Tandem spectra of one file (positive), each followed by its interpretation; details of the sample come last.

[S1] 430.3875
85.106 [1]
88.111 [1]
98.097 [1]
116.108 [1] [C6H14NO+]
156.139 [3] [C9H18NO+]
174.149 [13] [C9H20NO2+]
192.160 [1] [C9H22NO3+]
239.243 [1]
297.278 [16] [C19H37O2+]
412.378 [1] [C25H50NO3+]
413.387 [1]
430.387 [100] [precursor]
Ion C25H52NO4+, likely [M+H]+ of C25H51NO4; structure open. Class: Fatty Acyls. Elutes at 245 s.
Structure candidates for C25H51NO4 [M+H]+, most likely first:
- CCCCCCCCCCCCCCCC(=O)OC(C)CN(CC(C)O)CC(C)O (in silico), p=17%
- none of these, p=83%

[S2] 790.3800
105.071 [6] [C8H9+]
121.065 [3]
147.065 [1]
267.122 [8] [C14H19O5+]
281.101 [2]
369.169 [2]
387.179 [100] [C22H27O6+]
404.206 [59] [C22H30NO6+]
790.373 [20] [precursor]
Ion C44H56NO12+, likely [2M+NH4]+ of C22H26O6; structure open. Another ion of the same compound would help confirm this. Elutes at 32 s.

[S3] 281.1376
57.041 [4]
61.032 [4]
69.035 [9]
79.056 [3]
83.052 [5]
91.055 [4] [C7H7+]
98.976 [3]
98.987 [3]
100.976 [4]
105.070 [13] [C8H9+]
107.084 [9]
107.091 [5]
111.046 [4]
113.063 [4]
129.053 [4]
133.065 [100] [C9H9O+]
135.081 [49] [C9H11O+]
137.078 [5]
147.066 [7] [C6H11O4+]
151.076 [9] [C9H11O2+]
263.129 [6] [C15H19O4+]
281.139 [70] [precursor]
Ion formula C15H21O5+; adduct and structure open. Elutes at 50 s.

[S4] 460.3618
57.071 [5]
109.102 [5] [C8H13+]
127.112 [14] [C8H15O+]
155.134 [2]
155.145 [2]
271.156 [6]
271.192 [66] [C15H27O4+]
299.222 [100] [C17H31O4+]
327.246 [18]
327.253 [14] [C19H35O4+]
327.265 [14]
355.275 [12]
355.292 [10]
355.303 [10]
460.361 [71] [precursor]
Ion C25H50NO6+, likely [M+NH4]+ of C25H46O6; structure open. Class: Glycerolipids. Elutes at 146 s.

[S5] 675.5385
124.999 [1]
184.073 [38] [C5H15NO4P+]
224.018 [1]
413.273 [1]
416.024 [1]
417.038 [1]
602.364 [1]
640.116 [1]
657.538 [1]
658.472 [1]
673.225 [1]
675.541 [100] [precursor]
Ion C37H76N2O6P+, likely [M+H]+ of C37H75N2O6P; structure open. Class: Sphingolipids. Elutes at 308 s.

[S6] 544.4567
57.072 [2]
71.087 [1]
127.111 [4]
155.142 [7] [C10H19O+]
327.254 [7] [C19H35O4+]
355.284 [100] [C21H39O4+]
383.316 [59] [C23H43O4+]
544.455 [66] [precursor]
Ion formula C31H62NO6+; adduct and structure open. Class: Glycerolipids. Elutes at 396 s.

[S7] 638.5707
337.276 [4]
339.289 [17] [C21H39O3+]
341.304 [6] [C21H41O3+]
509.187 [4]
565.246 [3]
601.585 [1]
603.532 [100] [C39H71O4+]
621.310 [15]
621.544 [1]
638.576 [20] [precursor]
Ion C39H76NO5+, likely [M+NH4]+ of C39H72O5; structure open. Class: Glycerolipids. Elutes at 489 s.

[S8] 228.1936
55.058 [12]
67.056 [21]
69.072 [5]
79.056 [6]
81.070 [21] [C6H9+]
83.085 [7] [C6H11+]
91.055 [5]
95.085 [30] [C7H11+]
97.101 [9] [C7H13+]
104.991 [5]
109.100 [12]
125.098 [5]
133.102 [8] [C10H13+]
145.967 [4]
147.120 [4]
149.055 [4]
151.147 [6]
175.147 [44] [C13H19+]
193.158 [29] [C13H21O+]
193.175 [8]
211.168 [26] [C13H23O2+]
228.197 [100] [precursor]
Ion formula C13H26NO2+; adduct and structure open. Class: Fatty Acyls. Elutes at 201 s.

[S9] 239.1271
57.038 [1]
59.052 [14]
77.040 [12]
79.053 [4]
95.051 [2]
105.034 [68] [C7H5O+]
117.094 [4]
123.044 [2]
123.080 [1]
127.017 [3]
153.088 [1]
163.075 [100] [C10H11O2+]
221.190 [2]
Ion C13H19O4+, likely [M+H]+ of C13H18O4; structure open. Class: Benzene and substituted derivatives. Elutes at 32 s.
Structure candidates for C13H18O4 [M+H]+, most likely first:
- 1-(2-hydroxypropoxy)propan-2-yl benzoate, CC(O)COCC(C)OC(=O)c1ccccc1, p=30%
- 3-(3-hydroxypropoxy)propyl benzoate, O=C(OCCCOCCCO)c1ccccc1, p=12%
- 2-(2-hydroxypropoxy)propyl benzoate, CC(O)COC(C)COC(=O)c1ccccc1, p=6%
- 1-(1-hydroxypropan-2-yloxy)propan-2-yl benzoate, CC(CO)OCC(C)OC(=O)c1ccccc1, p=6%
- 2-(1-hydroxypropan-2-yloxy)propyl benzoate, CC(CO)OC(C)COC(=O)c1ccccc1, p=3%
- none of these, p=43%

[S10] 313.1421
59.066 [2]
65.040 [3]
91.055 [87] [C7H7+]
145.099 [1]
149.023 [100] [C8H5O3+]
193.013 [5]
205.084 [15]
239.090 [5]
296.198 [5]
313.140 [35] [precursor]
Benzyl butyl phthalate, CCCCOC(=O)c1ccccc1C(=O)OCc1ccccc1 or a close isomer (C19H20O4, [M+H]+). Class: Benzene and substituted derivatives. Elutes at 7 s.
Structure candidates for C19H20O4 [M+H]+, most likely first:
- Benzyl butyl phthalate, CCCCOC(=O)c1ccccc1C(=O)OCc1ccccc1, p=42%
- none of these, p=58%

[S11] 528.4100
71.085 [1] [C5H11+]
73.067 [1]
88.112 [7]
89.061 [7] [C4H9O2+]
119.082 [1]
133.070 [1]
133.087 [5] [C6H13O3+]
177.113 [5] [C8H17O4+]
185.187 [3]
221.146 [2]
229.215 [4] [C14H29O2+]
250.163 [3]
317.266 [2]
371.226 [16] [C16H35O9+]
379.303 [2]
422.280 [1]
475.362 [1]
493.382 [5]
511.382 [31] [C26H55O9+]
528.414 [100] [precursor]
Ion formula C26H58NO9+; adduct and structure open. Class: Organooxygen compounds. Elutes at 68 s.

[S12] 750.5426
129.068 [1]
171.110 [1]
184.070 [1]
219.176 [1]
269.228 [1]
330.301 [1]
343.152 [2]
360.283 [1]
361.273 [11] [C23H37O3+]
364.259 [6] [C22H36O4+•]
387.290 [11] [C25H39O3+]
390.274 [9] [C20H41NO4P+]
413.272 [2]
484.277 [1]
510.294 [2]
565.514 [1]
609.496 [1]
609.524 [20] [C41H69O3+]
690.226 [1]
748.106 [1]
750.538 [100] [precursor]
Ion formula C43H77NO7P+; adduct and structure open. Class: Glycerophospholipids. Elutes at 402 s.

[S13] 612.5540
311.260 [1]
313.274 [13] [C19H37O3+]
339.289 [10] [C21H39O3+]
341.306 [2]
357.086 [2]
577.518 [100] [C37H69O4+]
595.527 [1]
595.567 [1]
612.555 [16] [precursor]
Ion C37H74NO5+, likely [M+NH4]+ of C37H70O5; structure open. Class: Glycerolipids. Elutes at 483 s.

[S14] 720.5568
313.149 [4]
330.341 [2]
383.141 [2]
439.191 [4]
439.221 [2]
495.272 [21]
551.297 [1]
551.311 [7]
551.330 [7]
551.357 [3]
579.536 [100] [C37H71O4+]
579.584 [4]
607.374 [4]
607.398 [10]
617.405 [2]
663.449 [2]
720.552 [63] [precursor]
[M+H]+ of PE 34:0, C39H78NO8P (rule-based lipid annotation). Elutes at 458 s.

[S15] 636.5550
263.238 [2]
265.253 [1]
337.274 [15] [C21H37O3+]
339.288 [19] [C21H39O3+]
580.324 [1]
601.517 [100] [C39H69O4+]
619.525 [11]
636.555 [28] [precursor]
Ion C39H74NO5+, likely [M+NH4]+ of C39H70O5; structure open. Class: Glycerolipids. Elutes at 465 s.

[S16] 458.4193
98.096 [1] [C6H12N+]
156.138 [3] [C9H18NO+]
174.149 [11] [C9H20NO2+]
325.310 [13] [C21H41O2+]
440.409 [2] [C27H54NO3+]
458.419 [100] [precursor]
Ion C27H56NO4+, likely [M+H]+ of C27H55NO4; structure open. Class: Fatty Acyls. Elutes at 313 s.
Structure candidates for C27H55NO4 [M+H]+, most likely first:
- CCCCCCCCCCCCCCCCCC(=O)OC(C)CN(CC(C)O)CC(C)O (in silico), p=10%
- none of these, p=90%

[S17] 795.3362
381.122 [1]
381.188 [1]
381.294 [1]
409.162 [100]
425.139 [1]
437.188 [3]
453.166 [19] [C27H26NaO5+]
453.192 [2]
795.333 [19] [precursor]
Ion formula C44H52NaO12+; adduct and structure open. Elutes at 34 s.

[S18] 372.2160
105.068 [3]
117.070 [2]
119.086 [2]
128.067 [3]
129.066 [4]
131.086 [4]
133.065 [42] [C9H9O+]
142.078 [2]
143.080 [2]
144.092 [8]
157.098 [2]
158.110 [2]
159.117 [100] [C12H15+]
165.090 [2]
177.129 [2]
205.123 [22] [C13H17O2+]
221.112 [3]
272.219 [2]
309.184 [7] [C21H25O2+]
355.109 [15]
355.194 [21]
372.219 [28] [precursor]
Ion C22H30NO4+, likely [M+NH4]+ of C22H26O4; structure open. Elutes at 95 s.

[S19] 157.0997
97.992 [2]
98.978 [2]
115.055 [25] [C9H7+]
115.085 [2]
128.061 [3]
141.071 [100] [C11H9+]
142.078 [97] [C11H10+•]
157.101 [82] [precursor]
Ion formula C12H13+; adduct and structure open. Elutes at 91 s.

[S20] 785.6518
146.983 [1]
184.073 [26] [C5H15NO4P+]
580.535 [2]
601.510 [1]
602.512 [3]
725.503 [1]
726.511 [5]
767.645 [1] [C45H88N2O5P+]
783.121 [1]
783.151 [1]
785.651 [100] [precursor]
Lipid SM 40:2;O2 (C45H89N2O6P, [M+H]+); chains and positions are not fixed. Elutes at 433 s.

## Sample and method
Method: positive mode
Run type: pooled QC
Dataset: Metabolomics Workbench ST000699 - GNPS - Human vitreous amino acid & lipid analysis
